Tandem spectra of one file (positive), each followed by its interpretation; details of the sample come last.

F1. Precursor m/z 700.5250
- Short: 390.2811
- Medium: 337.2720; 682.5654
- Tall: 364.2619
Ion formula C39H75NO7P+; adduct and structure open. Estimated probability 0.98. Observed at 44.7 min.
Annotated peaks: 337.2720 C21H37O3+

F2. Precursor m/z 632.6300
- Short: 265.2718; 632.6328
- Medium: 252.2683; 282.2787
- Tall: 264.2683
Ion formula C42H82NO2+; adduct and structure open. Estimated probability 1.00. Observed at 60.5 min.
Annotated peaks: 252.2683 C17H34N+; 264.2683 C18H34N+; 282.2787 C18H36NO+; 632.6328 precursor

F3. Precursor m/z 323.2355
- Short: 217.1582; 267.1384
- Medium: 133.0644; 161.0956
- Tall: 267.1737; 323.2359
Ion formula C23H31O+; adduct and structure open. Estimated probability 0.99. Observed at 23.0 min.
Annotated peaks: 133.0644 C9H9O+; 161.0956 C11H13O+; 217.1582 C15H21O+; 267.1737 C19H23O+ (C4H8 lost); 323.2359 precursor

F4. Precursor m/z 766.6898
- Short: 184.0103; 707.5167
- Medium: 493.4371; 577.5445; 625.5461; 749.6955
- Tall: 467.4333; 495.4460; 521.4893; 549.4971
Ion formula C47H92NO6+; adduct and structure open. Estimated probability 0.92. Observed at 64.3 min.
Annotated peaks: 521.4893 C34H65O3+

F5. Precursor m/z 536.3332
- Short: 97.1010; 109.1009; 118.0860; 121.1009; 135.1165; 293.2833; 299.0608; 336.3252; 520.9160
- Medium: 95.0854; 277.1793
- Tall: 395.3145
Ion formula C26H51NO8P+; adduct and structure open. Estimated probability 1.00. Observed at 21.9 min.
Annotated peaks: 95.0854 C7H11+; 97.1010 C7H13+; 109.1009 C8H13+; 118.0860 C5H12NO2+; 121.1009 C9H13+; 135.1165 C10H15+; 277.1793 C17H25O3+; 293.2833 C20H37O+; 336.3252 C22H42NO+; 395.3145 C24H43O4+

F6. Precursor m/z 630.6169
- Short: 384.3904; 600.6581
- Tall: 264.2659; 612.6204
Level 3: Cer 18:1;O2/24:1 | C42H81NO3 | [M+H-H2O]+. Observed at 57.2 min.

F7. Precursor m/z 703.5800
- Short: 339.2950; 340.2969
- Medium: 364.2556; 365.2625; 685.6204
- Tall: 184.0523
Unknown. Observed at 57.3 min.

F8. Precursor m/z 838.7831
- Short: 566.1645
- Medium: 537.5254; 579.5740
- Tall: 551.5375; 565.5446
Ion formula C52H104NO6+; adduct and structure open. Estimated probability 1.00. Observed at 70.6 min.
Annotated peaks: 537.5254 C35H69O3+; 551.5375 C36H71O3+

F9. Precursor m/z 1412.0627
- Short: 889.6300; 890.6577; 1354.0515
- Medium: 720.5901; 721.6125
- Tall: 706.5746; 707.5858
Not annotated. Observed at 36.7 min.

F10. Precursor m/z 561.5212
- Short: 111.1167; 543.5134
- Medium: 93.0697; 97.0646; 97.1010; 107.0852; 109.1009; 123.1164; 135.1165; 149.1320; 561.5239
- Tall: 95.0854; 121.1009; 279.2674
C37H69O3+; most likely C37H68O3 as [M+H]+. No structure assigned. Estimated probability 0.82. Observed at 48.3 min.
Annotated peaks: 93.0697 C7H9+; 95.0854 C7H11+; 97.0646 C6H9O+; 97.1010 C7H13+; 107.0852 C8H11+; 109.1009 C8H13+; 111.1167 C8H15+; 121.1009 C9H13+; 123.1164 C9H15+; 135.1165 C10H15+; 149.1320 C11H17+; 279.2674 C19H35O+; 543.5134 C37H67O2+ (H2O lost); 561.5239 precursor

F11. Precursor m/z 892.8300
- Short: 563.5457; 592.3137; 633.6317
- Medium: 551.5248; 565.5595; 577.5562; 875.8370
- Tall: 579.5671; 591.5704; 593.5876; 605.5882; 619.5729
Ion formula probably C56H110NO6+. Observed at 71.1 min.
Annotated peaks: 577.5562 C38H73O3+; 579.5671 C38H75O3+; 591.5704 C39H75O3+; 593.5876 C39H77O3+; 605.5882 C40H77O3+

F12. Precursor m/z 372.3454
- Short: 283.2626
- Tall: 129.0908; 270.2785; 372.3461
Ion formula probably C22H46NO3+. Estimated probability 0.88. Observed at 25.9 min.
Annotated peaks: 129.0908 C7H13O2+; 270.2785 C17H36NO+; 283.2626 C18H35O2+ (C4H11NO lost); 372.3461 precursor

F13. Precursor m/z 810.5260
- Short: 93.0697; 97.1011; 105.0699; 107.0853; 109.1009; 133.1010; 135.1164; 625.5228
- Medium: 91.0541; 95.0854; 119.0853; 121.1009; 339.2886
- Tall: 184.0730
C44H77NO10P+; most likely C44H76NO10P as [M+H]+. No structure assigned. Estimated probability 0.97. Observed at 25.3 min.
Annotated peaks: 91.0541 C7H7+; 93.0697 C7H9+; 95.0854 C7H11+; 97.1011 C7H13+; 105.0699 C8H9+; 107.0853 C8H11+; 109.1009 C8H13+; 119.0853 C9H11+; 121.1009 C9H13+; 133.1010 C10H13+; 135.1164 C10H15+; 184.0730 C5H15NO4P+; 339.2886 C21H39O3+

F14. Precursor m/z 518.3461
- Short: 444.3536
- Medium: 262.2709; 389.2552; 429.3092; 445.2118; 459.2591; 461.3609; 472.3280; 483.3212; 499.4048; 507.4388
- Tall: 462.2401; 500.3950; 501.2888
Unassigned. Observed at 22.1 min.

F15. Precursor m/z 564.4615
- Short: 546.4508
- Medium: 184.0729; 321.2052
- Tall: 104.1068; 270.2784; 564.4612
Level 4: C34H61NO5 | [M+H]+. Observed at 26.7 min.
Annotated peaks: 104.1068 C5H14NO+; 184.0729 C9H12O4+•; 270.2784 C17H36NO+; 321.2052 C19H29O4+; 546.4508 C34H60NO4+ (H2O lost); 564.4612 precursor

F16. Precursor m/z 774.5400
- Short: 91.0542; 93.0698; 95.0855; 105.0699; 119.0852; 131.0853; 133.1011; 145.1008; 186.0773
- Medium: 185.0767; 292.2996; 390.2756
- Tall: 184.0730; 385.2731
Ion formula C45H77NO7P+; adduct and structure open. Estimated probability 0.99. Observed at 41.4 min.
Annotated peaks: 91.0542 C7H7+; 93.0698 C7H9+; 95.0855 C7H11+; 105.0699 C8H9+; 119.0852 C9H11+; 131.0853 C10H11+; 133.1011 C10H13+; 145.1008 C11H13+; 184.0730 C5H15NO4P+; 292.2996 C20H38N+; 385.2731 C25H37O3+; 390.2756 C20H41NO4P+

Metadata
Organism: Homo sapiens
Acquired on: LTQ Orbitrap Velos
Preparation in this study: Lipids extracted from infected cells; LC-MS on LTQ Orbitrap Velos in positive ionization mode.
Sample metadata: method: lipidomics, positive ionization, LTQ Orbitrap Velos; material: cells; dose: MOI 5; treatment: icSARS-CoV infection; strain: 2B4; time: 72 h post-infection
Project: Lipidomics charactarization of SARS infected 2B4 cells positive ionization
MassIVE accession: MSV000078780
